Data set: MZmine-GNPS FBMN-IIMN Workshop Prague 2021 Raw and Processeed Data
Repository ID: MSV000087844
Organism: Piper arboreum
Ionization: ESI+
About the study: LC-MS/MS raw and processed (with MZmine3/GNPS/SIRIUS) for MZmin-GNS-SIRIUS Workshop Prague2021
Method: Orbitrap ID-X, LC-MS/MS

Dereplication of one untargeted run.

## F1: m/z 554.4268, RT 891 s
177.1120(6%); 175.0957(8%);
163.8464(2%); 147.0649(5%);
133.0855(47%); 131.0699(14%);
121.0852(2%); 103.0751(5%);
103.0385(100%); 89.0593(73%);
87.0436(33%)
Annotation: Likely formula C28H56O9 ([M+NH4]+, ion C28H60NO9+). (p = 0.99).
Peak assignments: 87.0436: C4H7O2+; 89.0593: C4H9O2+; 103.0385: C4H7O3+; 103.0751: C5H11O2+; 131.0699: C6H11O3+; 133.0855: C6H13O3+; 147.0649: C6H11O4+; 175.0957: C8H15O4+; 177.1120: C8H17O4+
Chance of each structure for C28H56O9 [M+NH4]+: CCCCCCCCCCOCCOCCOCCOCCOCCOCCOCC(=O)OC(C)(C)C (13%); CCCCCCCCCCCCCCOCCOCCOCCOCCOCCOCCOCC(=O)O (6%); CCCCCCCCCCCCCCOC(=O)COCCOCCOCCOCCOCCOCCO (in silico) (5%); CCCCCCCCCCCCOCCOCCOCCOCCOCCOCCOCC(=O)OCC (in silico) (4%); something else (72%)

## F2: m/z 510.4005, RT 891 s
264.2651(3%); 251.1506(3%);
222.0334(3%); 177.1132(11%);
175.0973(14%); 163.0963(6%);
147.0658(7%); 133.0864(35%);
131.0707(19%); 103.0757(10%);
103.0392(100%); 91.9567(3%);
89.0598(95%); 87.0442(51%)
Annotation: Likely formula C26H52O8 ([M+NH4]+, ion C26H56NO8+). (p = 0.95).
Peak assignments: 87.0442: C4H7O2+; 89.0598: C4H9O2+; 103.0392: C4H7O3+; 103.0757: C5H11O2+; 131.0707: C6H11O3+; 133.0864: C6H13O3+; 163.0963: C7H15O4+

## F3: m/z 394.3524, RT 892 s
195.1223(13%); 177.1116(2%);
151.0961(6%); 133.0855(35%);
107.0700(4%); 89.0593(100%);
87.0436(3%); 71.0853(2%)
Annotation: Likely formula C21H44O5 ([M+NH4]+, ion C21H48NO5+). Class: Organooxygen compounds. (p = 0.97).
Peak assignments: 107.0700: C4H11O3+; 151.0961: C6H15O4+; 195.1223: C8H19O5+ loss of C13H29N
Chance of each structure for C21H44O5 [M+NH4]+: 2-[2-[2-(2-tridecoxyethoxy)ethoxy]ethoxy]ethanol, CCCCCCCCCCCCCOCCOCCOCCOCCO (13%); 2-[2-[2-(2-tridecan-7-yloxyethoxy)ethoxy]ethoxy]ethanol, CCCCCCC(CCCCCC)OCCOCCOCCOCCO (6%); CCCCCCCCCCCC(C)OCCOCCOCCOCCO (in silico) (4%); something else (77%)

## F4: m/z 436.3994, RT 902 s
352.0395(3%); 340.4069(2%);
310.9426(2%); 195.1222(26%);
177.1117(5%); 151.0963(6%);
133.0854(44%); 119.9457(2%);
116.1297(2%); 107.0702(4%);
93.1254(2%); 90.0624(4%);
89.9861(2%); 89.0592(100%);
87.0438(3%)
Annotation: Likely formula C24H50O5 ([M+NH4]+, ion C24H54NO5+). (p = 0.93).
Peak assignments: 107.0702: C4H11O3+; 151.0963: C6H15O4+; 195.1222: C8H19O5+
Chance of each structure for C24H50O5 [M+NH4]+: 2-[2-[2-(2-hexadecoxyethoxy)ethoxy]ethoxy]ethanol, CCCCCCCCCCCCCCCCOCCOCCOCCOCCO (51%); something else (49%)

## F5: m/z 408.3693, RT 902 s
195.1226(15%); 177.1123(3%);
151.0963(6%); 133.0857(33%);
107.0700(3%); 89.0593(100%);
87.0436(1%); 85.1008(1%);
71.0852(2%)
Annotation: Likely formula C22H46O5 ([M+NH4]+, ion C22H50NO5+). (p = 0.94).
Peak assignments: 151.0963: C6H15O4+; 195.1226: C8H19O5+
Chance of each structure for C22H46O5 [M+NH4]+: 2-[2-[2-(2-tetradecoxyethoxy)ethoxy]ethoxy]ethanol, CCCCCCCCCCCCCCOCCOCCOCCOCCO (58%); something else (42%)

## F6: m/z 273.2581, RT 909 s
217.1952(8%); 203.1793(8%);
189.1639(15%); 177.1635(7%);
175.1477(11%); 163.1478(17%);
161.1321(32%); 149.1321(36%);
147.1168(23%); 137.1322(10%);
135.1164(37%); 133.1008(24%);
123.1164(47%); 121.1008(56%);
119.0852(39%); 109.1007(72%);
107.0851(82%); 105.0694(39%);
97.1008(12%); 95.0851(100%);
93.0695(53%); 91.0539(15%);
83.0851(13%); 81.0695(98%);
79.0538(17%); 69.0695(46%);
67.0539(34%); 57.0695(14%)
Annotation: Composition C20H33+; not identified further. (p = 1.00).
Peak assignments: 57.0695: C4H9+; 67.0539: C5H7+; 69.0695: C5H9+; 79.0538: C6H7+ loss of C14H26; 81.0695: C6H9+ loss of C14H24; 83.0851: C6H11+ loss of C14H22; 91.0539: C7H7+ loss of C13H26; 93.0695: C7H9+ loss of C13H24; 95.0851: C7H11+ loss of C13H22; 97.1008: C7H13+ loss of C13H20; 105.0694: C8H9+ loss of C12H24; 107.0851: C8H11+ loss of C12H22; 109.1007: C8H13+ loss of C12H20; 119.0852: C9H11+ loss of C11H22; 121.1008: C9H13+ loss of C11H20; 123.1164: C9H15+ loss of C11H18; 133.1008: C10H13+ loss of C10H20; 135.1164: C10H15+ loss of C10H18; 137.1322: C10H17+ loss of C10H16; 147.1168: C11H15+ loss of C9H18; 149.1321: C11H17+ loss of C9H16; 161.1321: C12H17+ loss of C8H16; 163.1478: C12H19+ loss of C8H14; 175.1477: C13H19+ loss of C7H14; 177.1635: C13H21+ loss of C7H12; 189.1639: C14H21+ loss of C6H12; 203.1793: C15H23+ loss of C5H10; 217.1952: C16H25+ loss of C4H8

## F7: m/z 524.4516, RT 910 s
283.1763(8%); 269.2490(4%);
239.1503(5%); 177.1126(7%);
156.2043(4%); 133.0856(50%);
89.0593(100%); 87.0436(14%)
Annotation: Likely formula C28H58O7 ([M+NH4]+, ion C28H62NO7+). (p = 0.91).
Peak assignments: 87.0436: C4H7O2+
Chance of each structure for C28H58O7 [M+NH4]+: CCCCCCCCCCCCCCCCOCCOCCOCCOCCOCCOCCO (45%); CCCCCCCCCCCCCCC(C)OCCOCCOCCOCCOCCOCCO (in silico) (4%); something else (51%)

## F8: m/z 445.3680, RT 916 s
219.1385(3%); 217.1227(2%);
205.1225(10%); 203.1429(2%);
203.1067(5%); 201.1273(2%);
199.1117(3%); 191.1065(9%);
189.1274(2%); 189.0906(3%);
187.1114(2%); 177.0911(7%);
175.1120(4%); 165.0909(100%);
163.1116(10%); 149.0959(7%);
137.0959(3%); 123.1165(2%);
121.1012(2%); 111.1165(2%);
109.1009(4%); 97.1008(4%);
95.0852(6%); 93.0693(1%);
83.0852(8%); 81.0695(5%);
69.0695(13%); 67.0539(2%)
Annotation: Composition C29H49O3+; not identified further. Class: Prenol lipids. (p = 1.00).
Peak assignments: 69.0695: C5H9+; 81.0695: C6H9+; 83.0852: C6H11+; 95.0852: C7H11+; 97.1008: C7H13+; 109.1009: C8H13+; 149.0959: C10H13O+; 163.1116: C11H15O+; 165.0909: C10H13O2+; 175.1120: C12H15O+; 177.0911: C11H13O2+; 191.1065: C12H15O2+; 203.1067: C13H15O2+; 205.1225: C13H17O2+

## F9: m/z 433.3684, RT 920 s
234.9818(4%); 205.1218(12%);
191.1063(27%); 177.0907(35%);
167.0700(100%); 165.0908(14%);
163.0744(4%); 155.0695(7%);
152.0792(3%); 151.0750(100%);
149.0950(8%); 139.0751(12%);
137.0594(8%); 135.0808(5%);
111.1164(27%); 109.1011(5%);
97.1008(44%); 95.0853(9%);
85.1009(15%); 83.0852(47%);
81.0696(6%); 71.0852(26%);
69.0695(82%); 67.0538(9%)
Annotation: Composition C28H49O3+; not identified further. (p = 1.00).
Peak assignments: 67.0538: C5H7+; 69.0695: C5H9+; 71.0852: C5H11+; 81.0696: C6H9+; 83.0852: C6H11+; 85.1009: C6H13+; 95.0853: C7H11+; 97.1008: C7H13+; 109.1011: C8H13+; 111.1164: C8H15+; 135.0808: C9H11O+; 137.0594: C8H9O2+; 139.0751: C8H11O2+; 149.0950: C10H13O+; 151.0750: C9H11O2+; 155.0695: C8H11O3+; 163.0744: C10H11O2+; 165.0908: C10H13O2+; 167.0700: C9H11O3+; 177.0907: C11H13O2+; 191.1063: C12H15O2+; 205.1218: C13H17O2+

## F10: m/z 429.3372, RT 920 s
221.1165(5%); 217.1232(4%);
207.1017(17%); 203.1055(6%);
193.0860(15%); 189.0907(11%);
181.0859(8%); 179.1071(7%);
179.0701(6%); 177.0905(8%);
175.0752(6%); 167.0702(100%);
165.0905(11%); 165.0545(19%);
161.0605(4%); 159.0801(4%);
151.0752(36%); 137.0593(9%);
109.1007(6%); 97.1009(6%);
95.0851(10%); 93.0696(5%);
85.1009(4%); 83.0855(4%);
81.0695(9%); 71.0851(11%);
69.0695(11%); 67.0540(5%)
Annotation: Best ion formula, uncertain: C28H45O3+. (p = 0.89).
Peak assignments: 67.0540: C5H7+; 69.0695: C5H9+; 71.0851: C5H11+; 81.0695: C6H9+; 85.1009: C6H13+; 93.0696: C7H9+; 95.0851: C7H11+; 97.1009: C7H13+; 109.1007: C8H13+; 137.0593: C8H9O2+; 151.0752: C9H11O2+; 159.0801: C11H11O+; 165.0545: C9H9O3+; 165.0905: C10H13O2+; 167.0702: C9H11O3+; 175.0752: C11H11O2+; 177.0905: C11H13O2+; 179.0701: C10H11O3+; 179.1071: C11H15O2+; 181.0859: C10H13O3+; 189.0907: C12H13O2+; 193.0860: C11H13O3+; 203.1055: C13H15O2+; 207.1017: C12H15O3+; 221.1165: C13H17O3+

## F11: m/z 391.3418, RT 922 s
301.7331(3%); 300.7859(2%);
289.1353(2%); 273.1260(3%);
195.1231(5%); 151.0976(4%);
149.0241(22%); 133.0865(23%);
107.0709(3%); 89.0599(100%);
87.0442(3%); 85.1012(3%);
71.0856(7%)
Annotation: Composition C22H47O5+; not identified further. This ion alone may not settle the call. (p = 0.92).
Peak assignments: 71.0856: C5H11+; 195.1231: C8H19O5+ loss of C14H28

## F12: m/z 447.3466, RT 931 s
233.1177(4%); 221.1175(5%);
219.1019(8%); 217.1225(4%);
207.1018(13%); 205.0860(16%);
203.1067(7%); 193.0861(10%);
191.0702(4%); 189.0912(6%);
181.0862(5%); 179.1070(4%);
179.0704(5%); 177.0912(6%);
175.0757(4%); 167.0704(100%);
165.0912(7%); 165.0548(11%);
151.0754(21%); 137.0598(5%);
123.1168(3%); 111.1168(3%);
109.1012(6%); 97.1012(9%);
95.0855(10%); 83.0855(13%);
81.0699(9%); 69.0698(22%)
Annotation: Composition C28H47O4+; not identified further. (p = 0.91).
Peak assignments: 69.0698: C5H9+; 81.0699: C6H9+; 83.0855: C6H11+; 95.0855: C7H11+; 97.1012: C7H13+; 109.1012: C8H13+; 137.0598: C8H9O2+; 151.0754: C9H11O2+; 165.0548: C9H9O3+; 165.0912: C10H13O2+; 167.0704: C9H11O3+; 177.0912: C11H13O2+; 179.0704: C10H11O3+; 181.0862: C10H13O3+; 189.0912: C12H13O2+; 191.0702: C11H11O3+; 193.0861: C11H13O3+; 203.1067: C13H15O2+; 205.0860: C12H13O3+; 207.1018: C12H15O3+; 219.1019: C13H15O3+; 221.1175: C13H17O3+

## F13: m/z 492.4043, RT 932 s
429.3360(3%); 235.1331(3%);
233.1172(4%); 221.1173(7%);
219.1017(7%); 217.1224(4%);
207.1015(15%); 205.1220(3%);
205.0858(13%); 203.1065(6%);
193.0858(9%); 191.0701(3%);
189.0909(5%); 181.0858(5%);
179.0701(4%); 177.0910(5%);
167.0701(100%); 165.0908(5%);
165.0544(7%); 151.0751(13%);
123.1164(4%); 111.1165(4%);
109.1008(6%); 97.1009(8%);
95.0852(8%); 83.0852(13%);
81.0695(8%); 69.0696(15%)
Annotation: Composition C30H54NO4+; not identified further. (p = 0.93).
Peak assignments: 69.0696: C5H9+; 81.0695: C6H9+; 83.0852: C6H11+; 95.0852: C7H11+; 97.1009: C7H13+; 109.1008: C8H13+; 151.0751: C9H11O2+; 165.0544: C9H9O3+; 165.0908: C10H13O2+; 167.0701: C9H11O3+; 177.0910: C11H13O2+; 179.0701: C10H11O3+; 181.0858: C10H13O3+; 189.0909: C12H13O2+; 193.0858: C11H13O3+; 203.1065: C13H15O2+; 205.0858: C12H13O3+; 207.1015: C12H15O3+; 217.1224: C14H17O2+; 219.1017: C13H15O3+; 221.1173: C13H17O3+; 233.1172: C14H17O3+

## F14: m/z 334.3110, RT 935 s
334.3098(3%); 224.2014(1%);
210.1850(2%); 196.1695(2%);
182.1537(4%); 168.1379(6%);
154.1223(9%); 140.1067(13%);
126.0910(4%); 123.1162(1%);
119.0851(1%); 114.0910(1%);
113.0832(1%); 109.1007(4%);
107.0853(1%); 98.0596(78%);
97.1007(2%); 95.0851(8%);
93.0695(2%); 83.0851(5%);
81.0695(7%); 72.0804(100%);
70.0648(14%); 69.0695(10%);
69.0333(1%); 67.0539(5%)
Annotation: Composition C22H40NO+; not identified further. (p = 1.00).
Peak assignments: 67.0539: C5H7+; 69.0695: C5H9+; 70.0648: C4H8N+; 72.0804: C4H10N+; 81.0695: C6H9+; 83.0851: C6H11+; 95.0851: C7H11+; 98.0596: C5H8NO+; 109.1007: C8H13+; 126.0910: C7H12NO+; 140.1067: C8H14NO+ loss of C14H26; 154.1223: C9H16NO+ loss of C13H24; 168.1379: C10H18NO+ loss of C12H22; 334.3098: C22H40NO+ precursor

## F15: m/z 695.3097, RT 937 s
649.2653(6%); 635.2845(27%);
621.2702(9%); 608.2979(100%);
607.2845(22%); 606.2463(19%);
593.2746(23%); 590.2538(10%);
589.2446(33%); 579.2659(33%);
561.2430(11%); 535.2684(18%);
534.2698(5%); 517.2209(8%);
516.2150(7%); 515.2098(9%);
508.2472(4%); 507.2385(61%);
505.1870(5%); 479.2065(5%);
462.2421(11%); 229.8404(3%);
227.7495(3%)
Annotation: No annotation.

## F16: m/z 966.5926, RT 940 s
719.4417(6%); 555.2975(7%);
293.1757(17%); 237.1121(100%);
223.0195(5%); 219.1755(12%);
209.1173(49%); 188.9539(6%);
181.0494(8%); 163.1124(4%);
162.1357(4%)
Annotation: Unknown.

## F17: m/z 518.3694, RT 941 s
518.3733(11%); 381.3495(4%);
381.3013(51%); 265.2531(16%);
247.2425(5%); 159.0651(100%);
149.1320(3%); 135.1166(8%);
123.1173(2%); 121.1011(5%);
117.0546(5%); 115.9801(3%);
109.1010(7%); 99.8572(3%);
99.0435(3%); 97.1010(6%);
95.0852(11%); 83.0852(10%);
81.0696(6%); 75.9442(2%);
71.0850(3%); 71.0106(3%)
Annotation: Composition C27H52NO8+; not identified further. (p = 1.00).
Peak assignments: 81.0696: C6H9+; 83.0852: C6H11+; 95.0852: C7H11+; 97.1010: C7H13+; 109.1010: C8H13+; 117.0546: C5H9O3+; 121.1011: C9H13+; 135.1166: C10H15+; 159.0651: C7H11O4+; 381.3013: C26H39NO+•; 518.3733: C27H52NO8+ precursor

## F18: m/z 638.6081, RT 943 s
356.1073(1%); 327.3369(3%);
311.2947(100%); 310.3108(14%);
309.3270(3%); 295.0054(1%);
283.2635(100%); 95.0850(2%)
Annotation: Composition C40H80NO4+; not identified further. (p = 0.95).
Peak assignments: 283.2635: C18H35O2+; 310.3108: C20H40NO+; 311.2947: C20H39O2+

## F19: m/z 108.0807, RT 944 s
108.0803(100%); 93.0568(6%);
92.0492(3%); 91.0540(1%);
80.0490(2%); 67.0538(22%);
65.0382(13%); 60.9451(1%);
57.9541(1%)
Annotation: Composition C7H10N+; not identified further. Class: Pyridines and derivatives. (p = 1.00).
Peak assignments: 65.0382: C5H5+ loss of C2H5N; 67.0538: C5H7+ loss of C2H3N; 80.0490: C5H6N+ loss of C2H4; 91.0540: C7H7+ loss of NH3; 92.0492: C6H6N+ loss of CH4; 93.0568: C6H7N+•; 108.0803: C7H10N+ precursor

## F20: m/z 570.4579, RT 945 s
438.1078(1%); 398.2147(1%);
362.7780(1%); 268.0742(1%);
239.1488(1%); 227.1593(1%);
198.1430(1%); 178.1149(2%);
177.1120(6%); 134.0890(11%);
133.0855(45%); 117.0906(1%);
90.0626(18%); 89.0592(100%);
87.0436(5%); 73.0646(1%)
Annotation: Likely formula C29H60O9 ([M+NH4]+, ion C29H64NO9+). Class: Organooxygen compounds. (p = 0.95).
Peak assignments: 87.0436: C4H7O2+; 89.0592: C4H9O2+; 133.0855: C6H13O3+; 177.1120: C8H17O4+
Chance of each structure for C29H60O9 [M+NH4]+: CCCCCCCCCCCC(C)OCCOCCOCCOCCOCCOCCOCCOCCO (26%); CCCCCCCCCCCCCOCCOCCOCCOCCOCCOCCOCCOCCO (14%); CCCCCCCCCCC(CC)OCCOCCOCCOCCOCCOCCOCCOCCO (in silico) (4%); CCCCCCC(CCCCCC)OCCOCCOCCOCCOCCOCCOCCOCCO (in silico) (3%); something else (53%)

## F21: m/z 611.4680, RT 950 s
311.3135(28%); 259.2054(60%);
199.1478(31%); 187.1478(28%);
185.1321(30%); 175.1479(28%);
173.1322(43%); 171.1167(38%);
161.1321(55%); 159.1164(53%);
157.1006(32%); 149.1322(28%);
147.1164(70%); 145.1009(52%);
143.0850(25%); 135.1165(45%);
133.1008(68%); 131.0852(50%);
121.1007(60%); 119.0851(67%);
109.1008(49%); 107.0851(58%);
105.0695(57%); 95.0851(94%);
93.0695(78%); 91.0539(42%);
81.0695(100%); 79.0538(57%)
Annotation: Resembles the [M+H]+ spectrum of DG 36:6 (m/z 613.4827); the precursor differs by -H2. 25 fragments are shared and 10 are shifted. That gives C39H62O5 ([M+H]+). Likely change: two fewer hydrogens (one more ring or double bond). The scaffold is a hypothesis.
Peak assignments: 79.0538: C6H7+; 81.0695: C6H9+; 91.0539: C7H7+; 93.0695: C7H9+; 95.0851: C7H11+; 105.0695: C8H9+; 107.0851: C8H11+; 109.1008: C8H13+; 119.0851: C9H11+; 121.1007: C9H13+; 131.0852: C10H11+; 133.1008: C10H13+; 135.1165: C10H15+; 143.0850: C11H11+; 145.1009: C11H13+; 147.1164: C11H15+; 149.1322: C11H17+; 157.1006: C12H13+; 159.1164: C12H15+; 161.1321: C12H17+; 171.1167: C13H15+; 173.1322: C13H17+; 175.1479: C13H19+; 185.1321: C14H17+; 187.1478: C14H19+; 199.1478: C15H19+; 259.2054: C18H27O+

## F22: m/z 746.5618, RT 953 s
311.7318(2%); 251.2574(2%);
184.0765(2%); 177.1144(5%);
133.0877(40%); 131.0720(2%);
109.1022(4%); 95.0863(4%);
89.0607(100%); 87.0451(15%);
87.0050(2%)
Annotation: Unassigned.
